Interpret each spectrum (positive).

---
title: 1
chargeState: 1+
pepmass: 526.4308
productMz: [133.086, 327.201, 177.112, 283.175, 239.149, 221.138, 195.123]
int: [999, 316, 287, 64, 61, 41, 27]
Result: Ion C27H60NO8+, likely [M+NH4]+ of C27H56O8; structure open. Class: Organooxygen compounds. Confidence 0.98. tR 466 s.
Fragment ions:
  327.201 = C14H31O8+
  283.175 = C12H27O7+
  239.149 = C10H23O6+
Structure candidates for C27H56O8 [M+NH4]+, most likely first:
  CCCCCCCCCCCCCOCCOCCOCCOCCOCCOCCOCCO, p=17%
  CCCCCCCCCCCC(C)OCCOCCOCCOCCOCCOCCOCCO (in silico), p=9%
  something else, p=74%

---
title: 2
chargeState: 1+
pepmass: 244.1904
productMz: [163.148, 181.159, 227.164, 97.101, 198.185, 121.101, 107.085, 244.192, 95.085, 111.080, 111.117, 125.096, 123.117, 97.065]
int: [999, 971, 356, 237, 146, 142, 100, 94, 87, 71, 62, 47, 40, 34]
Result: Composition C13H26NO3+; not identified further. Confidence 1.00. tR 621 s.
Fragment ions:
  244.192 = C13H26NO3+ (precursor)
  227.164 = C13H23O3+
  198.185 = C12H24NO+
  181.159 = C12H21O+
  163.148 = C12H19+
  125.096 = C8H13O+
  123.117 = C9H15+
  121.101 = C9H13+
  111.117 = C8H15+
  111.080 = C7H11O+
  107.085 = C8H11+
  97.101 = C7H13+
  95.085 = C7H11+

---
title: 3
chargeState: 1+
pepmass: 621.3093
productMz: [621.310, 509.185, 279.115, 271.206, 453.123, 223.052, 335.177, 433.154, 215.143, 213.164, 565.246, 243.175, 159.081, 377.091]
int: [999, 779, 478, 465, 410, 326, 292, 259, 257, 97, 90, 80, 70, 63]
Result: Ion C33H51O7P2+, likely [M+H]+ of C33H50O7P2; structure open. Class: Benzene and substituted derivatives. Confidence 0.96. tR 763 s.
Fragment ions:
  621.310 = C33H51O7P2+ (precursor)
  565.246 = C29H43O7P2+
  509.185 = C25H35O7P2+
  453.123 = C21H27O7P2+
  433.154 = C19H31O7P2+
  377.091 = C15H23O7P2+
  335.177 = C19H28O3P+
  279.115 = C15H20O3P+
  271.206 = C19H27O+
  243.175 = C17H23O+
  223.052 = C11H12O3P+
  215.143 = C15H19O+
  213.164 = C16H21+
  159.081 = C11H11O+
Structure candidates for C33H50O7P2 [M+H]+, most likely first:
  CC(C)(C)c1ccc(OP2OCC3(CO2)COP(=O)(Oc2ccc(C(C)(C)C)cc2C(C)(C)C)OC3)c(C(C)(C)C)c1, p=30%
  CC(C)(C)c1ccc(OP2(=O)OCC3(CO2)COP(=O)(c2ccc(C(C)(C)C)cc2C(C)(C)C)OC3)c(C(C)(C)C)c1 (in silico), p=4%
  something else, p=66%

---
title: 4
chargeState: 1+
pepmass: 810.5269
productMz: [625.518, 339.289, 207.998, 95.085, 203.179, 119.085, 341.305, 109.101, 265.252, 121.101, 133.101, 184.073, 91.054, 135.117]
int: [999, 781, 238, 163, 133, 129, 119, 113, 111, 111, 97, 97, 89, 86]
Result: Composition C44H77NO10P+; not identified further. Class: Glycerophospholipids. Confidence 1.00. tR 962 s.
Fragment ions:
  341.305 = C21H41O3+
  339.289 = C21H39O3+
  265.252 = C18H33O+
  203.179 = C15H23+
  184.073 = C5H15NO4P+
  135.117 = C10H15+
  133.101 = C10H13+
  121.101 = C9H13+
  119.085 = C9H11+
  109.101 = C8H13+
  95.085 = C7H11+
  91.054 = C7H7+

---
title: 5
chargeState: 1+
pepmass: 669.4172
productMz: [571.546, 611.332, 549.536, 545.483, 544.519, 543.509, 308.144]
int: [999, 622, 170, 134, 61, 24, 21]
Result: No confident match or formula. tR 977 s.

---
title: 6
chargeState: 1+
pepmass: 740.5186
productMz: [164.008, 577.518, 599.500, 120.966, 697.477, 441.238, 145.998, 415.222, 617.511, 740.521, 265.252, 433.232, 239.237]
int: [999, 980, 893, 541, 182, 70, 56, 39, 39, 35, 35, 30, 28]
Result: Ion C39H76NNaO8P+, likely [M+Na]+ of C39H76NO8P; structure open. Class: Glycerophospholipids. Confidence 0.93. tR 1245 s.
Fragment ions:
  740.521 = C39H76NNaO8P+ (precursor)
  697.477 = C37H71NaO8P+
  599.500 = C37H68NaO4+
  441.238 = C21H39NaO6P+
  164.008 = C2H8NNaO4P+
  145.998 = C2H6NNaO3P+

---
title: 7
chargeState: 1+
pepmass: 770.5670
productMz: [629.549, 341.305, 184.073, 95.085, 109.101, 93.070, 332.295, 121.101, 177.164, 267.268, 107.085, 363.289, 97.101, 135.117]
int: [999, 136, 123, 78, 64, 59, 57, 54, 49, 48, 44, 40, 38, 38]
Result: Composition C43H81NO8P+; not identified further. Class: Glycerophospholipids. Confidence 1.00. tR 1307 s.
Fragment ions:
  629.549 = C41H73O4+
  341.305 = C21H41O3+
  332.295 = C22H38NO+
  267.268 = C18H35O+
  184.073 = C5H15NO4P+
  177.164 = C13H21+
  121.101 = C9H13+
  109.101 = C8H13+
  107.085 = C8H11+
  95.085 = C7H11+
  93.070 = C7H9+

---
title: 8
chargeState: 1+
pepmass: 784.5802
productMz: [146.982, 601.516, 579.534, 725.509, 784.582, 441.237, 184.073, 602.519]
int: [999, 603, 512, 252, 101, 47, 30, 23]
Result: Best ion formula, uncertain: C42H84NNaO8P+. Class: Glycerophospholipids. Confidence 0.63. tR 1309 s.
Fragment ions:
  784.582 = C42H84NNaO8P+ (precursor)
  725.509 = C39H75NaO8P+
  441.237 = C21H39NaO6P+
  146.982 = C2H5NaO4P+

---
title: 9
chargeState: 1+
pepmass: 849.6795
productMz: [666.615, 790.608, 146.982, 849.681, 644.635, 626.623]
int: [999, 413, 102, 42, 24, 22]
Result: Lipid SM 43:2;O2 (C48H95N2O6P, [M+Na]+); chains and positions are not fixed. Confidence 0.97. tR 1420 s.
Fragment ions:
  849.681 = C48H95N2NaO6P+ (precursor)
  790.608 = C45H86NNaO6P+
  666.615 = C43H81NNaO2+
  146.982 = C2H5NaO4P+

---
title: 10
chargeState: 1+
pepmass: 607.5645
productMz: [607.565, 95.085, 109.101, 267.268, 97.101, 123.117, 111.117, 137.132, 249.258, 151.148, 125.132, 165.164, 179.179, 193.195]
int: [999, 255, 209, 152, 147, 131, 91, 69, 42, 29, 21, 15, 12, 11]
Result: Composition C39H75O4+; not identified further. Class: Glycerolipids. Confidence 1.00. tR 1494 s.
Fragment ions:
  607.565 = C39H75O4+ (precursor)
  267.268 = C18H35O+
  249.258 = C18H33+
  193.195 = C14H25+
  179.179 = C13H23+
  165.164 = C12H21+
  151.148 = C11H19+
  137.132 = C10H17+
  125.132 = C9H17+
  123.117 = C9H15+
  111.117 = C8H15+
  109.101 = C8H13+
  97.101 = C7H13+
  95.085 = C7H11+

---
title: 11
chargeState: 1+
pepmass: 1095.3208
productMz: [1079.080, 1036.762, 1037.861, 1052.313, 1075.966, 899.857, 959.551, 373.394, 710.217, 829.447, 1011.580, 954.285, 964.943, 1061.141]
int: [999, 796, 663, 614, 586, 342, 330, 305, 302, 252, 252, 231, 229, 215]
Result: Unknown. tR 1501 s.

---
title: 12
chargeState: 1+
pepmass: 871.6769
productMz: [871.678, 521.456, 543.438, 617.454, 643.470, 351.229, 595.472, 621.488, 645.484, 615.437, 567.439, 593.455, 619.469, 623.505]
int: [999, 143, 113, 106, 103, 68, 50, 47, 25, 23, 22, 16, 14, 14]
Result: Best ion formula, uncertain: C55H92NaO6+. tR 1573 s.
Fragment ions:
  871.678 = C55H92NaO6+ (precursor)
  645.484 = C41H66NaO4+
  643.470 = C41H64NaO4+
  623.505 = C41H67O4+
  621.488 = C41H65O4+
  615.437 = C39H60NaO4+
  595.472 = C39H63O4+
  543.438 = C33H60NaO4+
  521.456 = C33H61O4+
  351.229 = C22H32NaO2+

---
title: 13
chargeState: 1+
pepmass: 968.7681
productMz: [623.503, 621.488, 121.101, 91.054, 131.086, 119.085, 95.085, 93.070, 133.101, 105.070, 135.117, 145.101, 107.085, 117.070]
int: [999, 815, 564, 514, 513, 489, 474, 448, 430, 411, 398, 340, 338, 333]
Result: Lipid: TG 60:12 (C63H98O6, [M+NH4]+). tR 1578 s.
Fragment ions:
  623.503 = C41H67O4+
  621.488 = C41H65O4+
  145.101 = C11H13+
  135.117 = C10H15+
  133.101 = C10H13+
  131.086 = C10H11+
  121.101 = C9H13+
  119.085 = C9H11+
  117.070 = C9H9+
  107.085 = C8H11+
  105.070 = C8H9+
  95.085 = C7H11+
  93.070 = C7H9+
  91.054 = C7H7+

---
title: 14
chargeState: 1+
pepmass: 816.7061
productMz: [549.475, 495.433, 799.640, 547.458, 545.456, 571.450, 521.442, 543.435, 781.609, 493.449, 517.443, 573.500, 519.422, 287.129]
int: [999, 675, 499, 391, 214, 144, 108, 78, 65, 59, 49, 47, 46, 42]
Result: Composition C51H94NO6+; not identified further. Class: Glycerolipids. Confidence 1.00. tR 1584 s.
Fragment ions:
  549.475 = C34H63NO4+•
  547.458 = C34H61NO4+•
  545.456 = C35H61O4+
  521.442 = C32H59NO4+•

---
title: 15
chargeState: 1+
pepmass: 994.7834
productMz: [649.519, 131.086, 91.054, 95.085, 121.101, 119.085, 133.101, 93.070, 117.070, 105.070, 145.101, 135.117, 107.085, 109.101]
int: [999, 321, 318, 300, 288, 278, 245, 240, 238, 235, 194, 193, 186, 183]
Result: Lipid: TG 62:13 (C65H100O6, [M+NH4]+). Sum composition; the individual chains are not resolved. tR 1587 s.
Fragment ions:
  649.519 = C43H69O4+
  145.101 = C11H13+
  135.117 = C10H15+
  133.101 = C10H13+
  131.086 = C10H11+
  121.101 = C9H13+
  119.085 = C9H11+
  117.070 = C9H9+
  109.101 = C8H13+
  107.085 = C8H11+
  105.070 = C8H9+
  95.085 = C7H11+
  93.070 = C7H9+
  91.054 = C7H7+

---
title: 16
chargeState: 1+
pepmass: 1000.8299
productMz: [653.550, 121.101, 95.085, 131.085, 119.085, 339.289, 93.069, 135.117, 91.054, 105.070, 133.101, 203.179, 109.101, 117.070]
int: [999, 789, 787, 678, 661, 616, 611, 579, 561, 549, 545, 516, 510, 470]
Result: triacylglycerol; TG 62:10; C65H106O6; [M+NH4]+. tR 1641 s.
Fragment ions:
  653.550 = C43H73O4+
  339.289 = C21H39O3+
  203.179 = C15H23+
  135.117 = C10H15+
  133.101 = C10H13+
  131.085 = C10H11+
  121.101 = C9H13+
  119.085 = C9H11+
  117.070 = C9H9+
  109.101 = C8H13+
  105.070 = C8H9+
  95.085 = C7H11+
  93.069 = C7H9+
  91.054 = C7H7+

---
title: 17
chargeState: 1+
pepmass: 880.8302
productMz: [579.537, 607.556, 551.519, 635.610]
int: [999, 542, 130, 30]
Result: Ion C55H110NO6+, likely [M+NH4]+ of C55H106O6; structure open. Class: Glycerolipids. Confidence 1.00. tR 1734 s.
Fragment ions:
  579.537 = C37H71O4+

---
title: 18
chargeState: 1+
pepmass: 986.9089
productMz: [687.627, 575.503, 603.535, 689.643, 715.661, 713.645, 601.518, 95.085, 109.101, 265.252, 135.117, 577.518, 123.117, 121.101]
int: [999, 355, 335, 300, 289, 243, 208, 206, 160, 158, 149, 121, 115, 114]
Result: [M+NH4]+ of TG 60:3, C63H116O6 (rule-based lipid annotation). Sum composition; the individual chains are not resolved. tR 1758 s.
Fragment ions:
  715.661 = C47H87O4+
  713.645 = C47H85O4+
  689.643 = C45H85O4+
  687.627 = C45H83O4+
  603.535 = C39H71O4+
  601.518 = C39H69O4+
  577.518 = C37H69O4+
  575.503 = C37H67O4+
  265.252 = C18H33O+
  135.117 = C10H15+
  123.117 = C9H15+
  121.101 = C9H13+
  109.101 = C8H13+
  95.085 = C7H11+

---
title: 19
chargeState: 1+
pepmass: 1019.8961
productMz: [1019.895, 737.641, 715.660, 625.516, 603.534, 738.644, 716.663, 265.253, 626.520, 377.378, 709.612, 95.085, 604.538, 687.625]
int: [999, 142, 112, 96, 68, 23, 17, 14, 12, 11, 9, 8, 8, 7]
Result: Ion C65H120NaO6+, likely [M+Na]+ of C65H120O6; structure open. Class: Glycerolipids. Confidence 0.94. tR 1778 s.
Fragment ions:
  1019.895 = C65H120NaO6+ (precursor)
  625.516 = C39H70NaO4+
  377.378 = C26H49O+
  265.253 = C18H33O+
  95.085 = C7H11+

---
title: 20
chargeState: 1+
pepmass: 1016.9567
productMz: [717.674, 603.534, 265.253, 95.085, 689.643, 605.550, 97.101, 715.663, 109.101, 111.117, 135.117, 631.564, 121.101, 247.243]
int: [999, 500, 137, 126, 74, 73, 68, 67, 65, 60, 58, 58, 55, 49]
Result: triacylglycerol; TG 62:2; C65H122O6; [M+NH4]+. Sum composition; the individual chains are not resolved. tR 1816 s.
Fragment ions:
  717.674 = C47H89O4+
  689.643 = C45H85O4+
  631.564 = C41H75O4+
  605.550 = C39H73O4+
  603.534 = C39H71O4+
  265.253 = C18H33O+
  247.243 = C18H31+
  135.117 = C10H15+
  121.101 = C9H13+
  111.117 = C8H15+
  109.101 = C8H13+
  97.101 = C7H13+
  95.085 = C7H11+

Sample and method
Species: Homo sapiens
Acquired on: LTQ Orbitrap Velos
Sample: method: positive ion mode lipidomics, LC-MS/MS; treatment: Zika virus infection; time: 24 h post infection; material: cultured cells (lipid extract); strain: Huh7 cell line
Study: A global lipid map defines a network essential for Zika virus replication
